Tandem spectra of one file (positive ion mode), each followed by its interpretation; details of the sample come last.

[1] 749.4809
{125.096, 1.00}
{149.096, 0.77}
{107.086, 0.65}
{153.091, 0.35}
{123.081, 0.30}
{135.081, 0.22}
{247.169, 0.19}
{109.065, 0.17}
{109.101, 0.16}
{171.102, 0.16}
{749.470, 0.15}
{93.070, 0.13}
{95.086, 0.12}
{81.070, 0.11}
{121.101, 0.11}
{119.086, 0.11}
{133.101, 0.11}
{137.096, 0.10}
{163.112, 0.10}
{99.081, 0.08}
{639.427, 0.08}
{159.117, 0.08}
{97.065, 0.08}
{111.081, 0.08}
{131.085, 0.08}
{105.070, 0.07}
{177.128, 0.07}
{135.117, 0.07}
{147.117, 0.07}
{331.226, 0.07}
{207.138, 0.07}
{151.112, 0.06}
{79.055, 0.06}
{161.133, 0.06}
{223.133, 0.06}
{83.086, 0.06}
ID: Composition C42H69O11+; not identified further. Retention time: 796 s.
Peak formulas, by exact mass: 639.427 C39H59O7+ loss of C3H10O4; 331.226 C21H31O3+; 247.169 C16H23O2+; 223.133 C13H19O3+; 207.138 C13H19O2+; 177.128 C12H17O+; 171.102 C9H15O3+; 163.112 C11H15O+; 161.133 C12H17+; 159.117 C12H15+; 153.091 C9H13O2+; 151.112 C10H15O+; 149.096 C10H13O+; 147.117 C11H15+; 137.096 C9H13O+; 135.117 C10H15+; 135.081 C9H11O+; 133.101 C10H13+; 131.085 C10H11+; 125.096 C8H13O+; 123.081 C8H11O+; 121.101 C9H13+; 119.086 C9H11+; 111.081 C7H11O+; 109.101 C8H13+; 109.065 C7H9O+; 107.086 C8H11+; 105.070 C8H9+; 99.081 C6H11O+; 97.065 C6H9O+; 95.086 C7H11+; 93.070 C7H9+; 83.086 C6H11+; 81.070 C6H9+; 79.055 C6H7+

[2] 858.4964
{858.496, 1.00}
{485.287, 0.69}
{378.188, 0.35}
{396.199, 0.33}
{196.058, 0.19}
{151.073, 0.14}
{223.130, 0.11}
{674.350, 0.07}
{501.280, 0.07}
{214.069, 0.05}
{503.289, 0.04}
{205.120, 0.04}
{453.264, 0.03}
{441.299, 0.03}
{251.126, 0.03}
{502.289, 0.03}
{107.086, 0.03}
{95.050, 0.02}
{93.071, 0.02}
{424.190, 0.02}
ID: Likely formula C45H73NO13 ([M+Na]+, ion C45H73NNaO13+). Class: Macrolides and analogues. Retention time: 766 s.
Ranked candidates for C45H73NO13 [M+Na]+: 0.15 CC=CC1OC(O)(C(C)C(O)C(C)C2OC(=O)C(OC)=CC(C)=CC(C)C(O)C(CC)CC(C)CC(C)=CC=CC2O)CC(OC2CC(O)C(OC(N)=O)C(C)O2)C1C (in silico); 0.07 CC=CC1OC(C(C)C(O)C(C)C2OC(=O)C(OC)=CC(C)=CC(C)C(O)C(C)C(O)C(C)CC(C)=CC=CC2OC)CC(OC2CC(O)C(OC(N)=O)C(C)O2)C1C; 0.78 other
Peak formulas, by exact mass: 858.496 C45H73NNaO13+ (precursor); 674.350 C34H53NNaO11+ loss of C11H20O2; 485.287 C27H42NaO6+; 453.264 C28H37O5+; 396.199 C18H31NNaO7+; 378.188 C18H29NNaO6+; 251.126 C12H20NaO4+; 223.130 C11H20NaO3+; 214.069 C7H13NNaO5+; 205.120 C11H18NaO2+; 196.058 C7H11NNaO4+; 151.073 C7H12NaO2+

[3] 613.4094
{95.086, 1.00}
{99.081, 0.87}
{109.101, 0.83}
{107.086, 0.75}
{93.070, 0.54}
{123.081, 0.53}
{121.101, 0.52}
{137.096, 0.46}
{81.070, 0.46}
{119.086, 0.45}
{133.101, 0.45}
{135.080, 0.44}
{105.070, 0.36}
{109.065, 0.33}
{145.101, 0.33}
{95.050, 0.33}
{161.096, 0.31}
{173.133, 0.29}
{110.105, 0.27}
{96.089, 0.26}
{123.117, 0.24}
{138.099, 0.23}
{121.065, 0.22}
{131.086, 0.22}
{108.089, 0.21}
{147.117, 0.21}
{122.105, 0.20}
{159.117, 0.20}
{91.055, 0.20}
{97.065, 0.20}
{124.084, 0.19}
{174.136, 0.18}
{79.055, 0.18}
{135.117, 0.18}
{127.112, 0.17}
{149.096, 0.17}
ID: Composition C37H57O7+; not identified further. Retention time: 805 s.
Peak formulas, by exact mass: 173.133 C13H17+; 161.096 C11H13O+; 159.117 C12H15+; 149.096 C10H13O+; 147.117 C11H15+; 145.101 C11H13+; 137.096 C9H13O+; 135.117 C10H15+; 135.080 C9H11O+; 133.101 C10H13+; 131.086 C10H11+; 127.112 C8H15O+; 123.117 C9H15+; 123.081 C8H11O+; 121.101 C9H13+; 121.065 C8H9O+; 119.086 C9H11+; 109.101 C8H13+; 109.065 C7H9O+; 107.086 C8H11+; 105.070 C8H9+; 99.081 C6H11O+; 97.065 C6H9O+; 95.086 C7H11+; 95.050 C6H7O+; 93.070 C7H9+; 91.055 C7H7+; 81.070 C6H9+; 79.055 C6H7+

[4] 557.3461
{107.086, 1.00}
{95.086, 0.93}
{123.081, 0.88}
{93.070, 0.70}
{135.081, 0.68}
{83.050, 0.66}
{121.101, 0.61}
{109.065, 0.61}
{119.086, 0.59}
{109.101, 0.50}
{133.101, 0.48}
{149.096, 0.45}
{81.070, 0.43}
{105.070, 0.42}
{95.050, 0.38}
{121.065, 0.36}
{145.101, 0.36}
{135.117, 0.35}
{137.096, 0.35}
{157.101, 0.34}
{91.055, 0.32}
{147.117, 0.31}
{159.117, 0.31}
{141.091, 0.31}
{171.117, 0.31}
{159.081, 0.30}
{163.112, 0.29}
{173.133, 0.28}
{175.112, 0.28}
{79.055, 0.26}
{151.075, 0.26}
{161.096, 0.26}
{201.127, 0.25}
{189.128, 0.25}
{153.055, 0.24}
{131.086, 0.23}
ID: Level 3: related to the [M+H]+ ion of carbenoxolone, CC1(C(=O)O)CCC2(C)CCC3(C)C(=CC(=O)C4C5(C)CCC(OC(=O)CCC(=O)O)C(C)(C)C5CCC43C)C2C1, with -CH2 (-14.0157 Da). Likely C33H48O7, observed as [M+H]+. Suggests one CH2 fewer (demethylated form or lower homolog). Treat the relationship as a lead only. Retention time: 758 s.
Peak formulas, by exact mass: 201.127 C14H17O+; 189.128 C13H17O+; 175.112 C12H15O+; 173.133 C13H17+; 171.117 C13H15+; 163.112 C11H15O+; 161.096 C11H13O+; 159.117 C12H15+; 157.101 C12H13+; 149.096 C10H13O+; 147.117 C11H15+; 145.101 C11H13+; 135.117 C10H15+; 135.081 C9H11O+; 133.101 C10H13+; 131.086 C10H11+; 123.081 C8H11O+; 121.101 C9H13+; 121.065 C8H9O+; 119.086 C9H11+; 109.101 C8H13+; 109.065 C7H9O+; 107.086 C8H11+; 105.070 C8H9+; 95.086 C7H11+; 95.050 C6H7O+; 93.070 C7H9+; 91.055 C7H7+; 83.050 C5H7O+; 81.070 C6H9+; 79.055 C6H7+

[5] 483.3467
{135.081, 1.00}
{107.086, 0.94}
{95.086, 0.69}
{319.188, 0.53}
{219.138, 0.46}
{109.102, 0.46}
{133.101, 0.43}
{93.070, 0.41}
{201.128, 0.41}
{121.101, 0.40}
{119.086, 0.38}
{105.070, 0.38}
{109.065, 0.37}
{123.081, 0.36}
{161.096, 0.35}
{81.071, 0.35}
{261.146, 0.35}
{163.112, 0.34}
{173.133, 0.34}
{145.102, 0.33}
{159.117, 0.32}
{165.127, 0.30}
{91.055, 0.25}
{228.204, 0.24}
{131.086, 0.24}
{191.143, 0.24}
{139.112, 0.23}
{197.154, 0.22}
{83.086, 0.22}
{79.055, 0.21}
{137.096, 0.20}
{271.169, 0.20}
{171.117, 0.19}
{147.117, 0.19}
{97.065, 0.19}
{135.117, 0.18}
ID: Composition C31H47O4+; not identified further. Retention time: 769 s.
Peak formulas, by exact mass: 271.169 C18H23O2+; 219.138 C14H19O2+; 201.128 C14H17O+; 197.154 C12H21O2+; 191.143 C13H19O+; 173.133 C13H17+; 171.117 C13H15+; 165.127 C11H17O+; 163.112 C11H15O+; 161.096 C11H13O+; 159.117 C12H15+; 147.117 C11H15+; 145.102 C11H13+; 139.112 C9H15O+; 137.096 C9H13O+; 135.117 C10H15+; 135.081 C9H11O+; 133.101 C10H13+; 131.086 C10H11+; 123.081 C8H11O+; 121.101 C9H13+; 119.086 C9H11+; 109.102 C8H13+; 109.065 C7H9O+; 107.086 C8H11+; 105.070 C8H9+; 97.065 C6H9O+; 95.086 C7H11+; 93.070 C7H9+; 91.055 C7H7+; 83.086 C6H11+; 81.071 C6H9+; 79.055 C6H7+

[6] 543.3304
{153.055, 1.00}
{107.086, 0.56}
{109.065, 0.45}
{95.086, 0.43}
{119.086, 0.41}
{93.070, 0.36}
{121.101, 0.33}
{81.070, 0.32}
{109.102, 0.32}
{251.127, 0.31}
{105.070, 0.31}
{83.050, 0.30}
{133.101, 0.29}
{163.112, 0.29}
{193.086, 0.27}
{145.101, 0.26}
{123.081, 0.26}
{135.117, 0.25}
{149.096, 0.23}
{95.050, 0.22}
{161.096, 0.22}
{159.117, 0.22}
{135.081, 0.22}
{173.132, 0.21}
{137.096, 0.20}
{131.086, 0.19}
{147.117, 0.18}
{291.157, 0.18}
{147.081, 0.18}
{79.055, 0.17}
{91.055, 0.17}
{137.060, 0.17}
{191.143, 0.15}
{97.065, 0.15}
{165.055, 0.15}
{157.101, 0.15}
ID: Composition C32H47O7+; not identified further. Retention time: 770 s.
Peak formulas, by exact mass: 251.127 C14H19O4+; 193.086 C11H13O3+; 191.143 C13H19O+; 173.132 C13H17+; 165.055 C9H9O3+; 163.112 C11H15O+; 161.096 C11H13O+; 159.117 C12H15+; 157.101 C12H13+; 153.055 C8H9O3+; 149.096 C10H13O+; 147.117 C11H15+; 147.081 C10H11O+; 145.101 C11H13+; 137.096 C9H13O+; 137.060 C8H9O2+; 135.117 C10H15+; 135.081 C9H11O+; 133.101 C10H13+; 131.086 C10H11+; 123.081 C8H11O+; 121.101 C9H13+; 119.086 C9H11+; 109.102 C8H13+; 109.065 C7H9O+; 107.086 C8H11+; 105.070 C8H9+; 97.065 C6H9O+; 95.086 C7H11+; 95.050 C6H7O+; 93.070 C7H9+; 91.055 C7H7+; 83.050 C5H7O+; 81.070 C6H9+; 79.055 C6H7+

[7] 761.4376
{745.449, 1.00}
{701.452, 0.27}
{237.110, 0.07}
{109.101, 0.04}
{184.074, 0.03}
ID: No confident match or formula. Retention time: 809 s.

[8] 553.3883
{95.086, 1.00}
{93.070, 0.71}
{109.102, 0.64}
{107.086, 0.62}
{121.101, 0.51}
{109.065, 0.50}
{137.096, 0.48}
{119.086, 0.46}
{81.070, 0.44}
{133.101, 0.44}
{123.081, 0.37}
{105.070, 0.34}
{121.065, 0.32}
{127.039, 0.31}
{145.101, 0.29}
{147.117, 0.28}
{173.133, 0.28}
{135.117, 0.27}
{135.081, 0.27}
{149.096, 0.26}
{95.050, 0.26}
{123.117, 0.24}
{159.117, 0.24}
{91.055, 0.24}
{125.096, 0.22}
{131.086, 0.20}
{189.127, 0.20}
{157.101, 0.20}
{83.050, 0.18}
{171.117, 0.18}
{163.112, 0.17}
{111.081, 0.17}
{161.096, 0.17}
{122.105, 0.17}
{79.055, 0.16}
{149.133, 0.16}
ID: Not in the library, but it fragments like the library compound (COC(=O)C1(C)CCC2(C)CCC3(C)C(=CC(=O)C4C5(C)CCC(=O)C(C)(C)C5CCC43C)C2C1) offset by +70.0419 = +C4H6O. So [M+H]+ of C35H52O5. The link is tentative. Retention time: 796 s.
Peak formulas, by exact mass: 189.127 C13H17O+; 173.133 C13H17+; 171.117 C13H15+; 163.112 C11H15O+; 161.096 C11H13O+; 159.117 C12H15+; 157.101 C12H13+; 149.133 C11H17+; 149.096 C10H13O+; 147.117 C11H15+; 145.101 C11H13+; 137.096 C9H13O+; 135.117 C10H15+; 135.081 C9H11O+; 133.101 C10H13+; 131.086 C10H11+; 123.117 C9H15+; 123.081 C8H11O+; 121.101 C9H13+; 121.065 C8H9O+; 119.086 C9H11+; 109.102 C8H13+; 109.065 C7H9O+; 107.086 C8H11+; 105.070 C8H9+; 95.086 C7H11+; 95.050 C6H7O+; 93.070 C7H9+; 91.055 C7H7+; 83.050 C5H7O+; 81.070 C6H9+; 79.055 C6H7+

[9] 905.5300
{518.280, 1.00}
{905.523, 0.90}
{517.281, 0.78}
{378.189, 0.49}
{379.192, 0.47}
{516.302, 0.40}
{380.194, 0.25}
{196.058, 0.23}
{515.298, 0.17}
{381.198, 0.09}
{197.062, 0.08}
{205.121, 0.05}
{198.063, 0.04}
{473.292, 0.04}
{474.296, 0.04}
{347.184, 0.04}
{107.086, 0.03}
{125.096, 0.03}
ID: No confident match or formula. Retention time: 790 s.

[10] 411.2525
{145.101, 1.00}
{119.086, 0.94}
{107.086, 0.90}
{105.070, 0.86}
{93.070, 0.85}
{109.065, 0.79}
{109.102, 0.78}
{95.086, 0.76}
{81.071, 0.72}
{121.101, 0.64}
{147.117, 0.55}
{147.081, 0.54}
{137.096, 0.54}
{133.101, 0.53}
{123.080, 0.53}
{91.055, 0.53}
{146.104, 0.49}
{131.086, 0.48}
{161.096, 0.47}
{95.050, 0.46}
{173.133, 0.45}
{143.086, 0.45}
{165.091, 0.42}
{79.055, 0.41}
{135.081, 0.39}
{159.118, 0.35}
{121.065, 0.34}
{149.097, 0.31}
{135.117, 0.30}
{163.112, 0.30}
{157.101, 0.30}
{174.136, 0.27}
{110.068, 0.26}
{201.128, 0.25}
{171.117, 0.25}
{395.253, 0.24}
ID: Composition C26H35O4+; not identified further. Retention time: 786 s.
Peak formulas, by exact mass: 201.128 C14H17O+; 173.133 C13H17+; 171.117 C13H15+; 165.091 C10H13O2+; 163.112 C11H15O+; 161.096 C11H13O+; 159.118 C12H15+; 157.101 C12H13+; 149.097 C10H13O+; 147.117 C11H15+; 147.081 C10H11O+; 145.101 C11H13+; 143.086 C11H11+; 137.096 C9H13O+; 135.117 C10H15+; 135.081 C9H11O+; 133.101 C10H13+; 131.086 C10H11+; 123.080 C8H11O+; 121.101 C9H13+; 121.065 C8H9O+; 119.086 C9H11+; 109.102 C8H13+; 109.065 C7H9O+; 107.086 C8H11+; 105.070 C8H9+; 95.086 C7H11+; 95.050 C6H7O+; 93.070 C7H9+; 91.055 C7H7+; 81.071 C6H9+; 79.055 C6H7+

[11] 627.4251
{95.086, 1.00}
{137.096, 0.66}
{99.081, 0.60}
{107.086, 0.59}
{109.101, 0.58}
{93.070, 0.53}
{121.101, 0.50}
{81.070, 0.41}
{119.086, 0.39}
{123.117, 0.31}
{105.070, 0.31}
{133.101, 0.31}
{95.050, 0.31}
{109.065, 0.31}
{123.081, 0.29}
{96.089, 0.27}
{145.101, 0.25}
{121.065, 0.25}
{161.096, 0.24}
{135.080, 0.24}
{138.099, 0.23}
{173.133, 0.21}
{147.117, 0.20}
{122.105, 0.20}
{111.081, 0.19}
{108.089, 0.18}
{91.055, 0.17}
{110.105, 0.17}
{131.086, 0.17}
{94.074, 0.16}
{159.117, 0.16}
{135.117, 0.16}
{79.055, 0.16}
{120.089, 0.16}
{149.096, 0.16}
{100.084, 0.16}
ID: Level 4: C38H58O7 | [M+H]+. Retention time: 798 s.
Peak formulas, by exact mass: 173.133 C13H17+; 161.096 C11H13O+; 159.117 C12H15+; 149.096 C10H13O+; 147.117 C11H15+; 145.101 C11H13+; 137.096 C9H13O+; 135.117 C10H15+; 135.080 C9H11O+; 133.101 C10H13+; 131.086 C10H11+; 123.117 C9H15+; 123.081 C8H11O+; 121.101 C9H13+; 121.065 C8H9O+; 119.086 C9H11+; 111.081 C7H11O+; 109.101 C8H13+; 109.065 C7H9O+; 107.086 C8H11+; 105.070 C8H9+; 99.081 C6H11O+; 95.086 C7H11+; 95.050 C6H7O+; 93.070 C7H9+; 91.055 C7H7+; 81.070 C6H9+; 79.055 C6H7+

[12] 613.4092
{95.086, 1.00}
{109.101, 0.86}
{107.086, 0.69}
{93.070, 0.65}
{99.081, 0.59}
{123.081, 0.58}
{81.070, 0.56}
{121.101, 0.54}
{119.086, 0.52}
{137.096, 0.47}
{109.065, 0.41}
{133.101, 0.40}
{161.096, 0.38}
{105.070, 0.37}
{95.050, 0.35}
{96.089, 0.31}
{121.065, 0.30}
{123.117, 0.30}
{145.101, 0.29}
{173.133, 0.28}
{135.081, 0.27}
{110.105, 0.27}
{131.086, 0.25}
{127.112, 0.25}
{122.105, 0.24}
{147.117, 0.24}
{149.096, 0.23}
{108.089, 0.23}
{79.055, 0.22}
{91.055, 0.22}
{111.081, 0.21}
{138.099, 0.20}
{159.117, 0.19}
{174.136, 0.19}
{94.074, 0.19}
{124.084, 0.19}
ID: Composition C37H57O7+; not identified further. Retention time: 779 s.
Peak formulas, by exact mass: 173.133 C13H17+; 161.096 C11H13O+; 159.117 C12H15+; 149.096 C10H13O+; 147.117 C11H15+; 145.101 C11H13+; 137.096 C9H13O+; 135.081 C9H11O+; 133.101 C10H13+; 131.086 C10H11+; 127.112 C8H15O+; 123.117 C9H15+; 123.081 C8H11O+; 121.101 C9H13+; 121.065 C8H9O+; 119.086 C9H11+; 111.081 C7H11O+; 109.101 C8H13+; 109.065 C7H9O+; 107.086 C8H11+; 105.070 C8H9+; 99.081 C6H11O+; 95.086 C7H11+; 95.050 C6H7O+; 93.070 C7H9+; 91.055 C7H7+; 81.070 C6H9+; 79.055 C6H7+

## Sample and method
Organism or sample type: Streptomyces scabies
Instrument: Q Exactive
Sample: genotype: wild type; medium: MYM; extract: methanol
Project: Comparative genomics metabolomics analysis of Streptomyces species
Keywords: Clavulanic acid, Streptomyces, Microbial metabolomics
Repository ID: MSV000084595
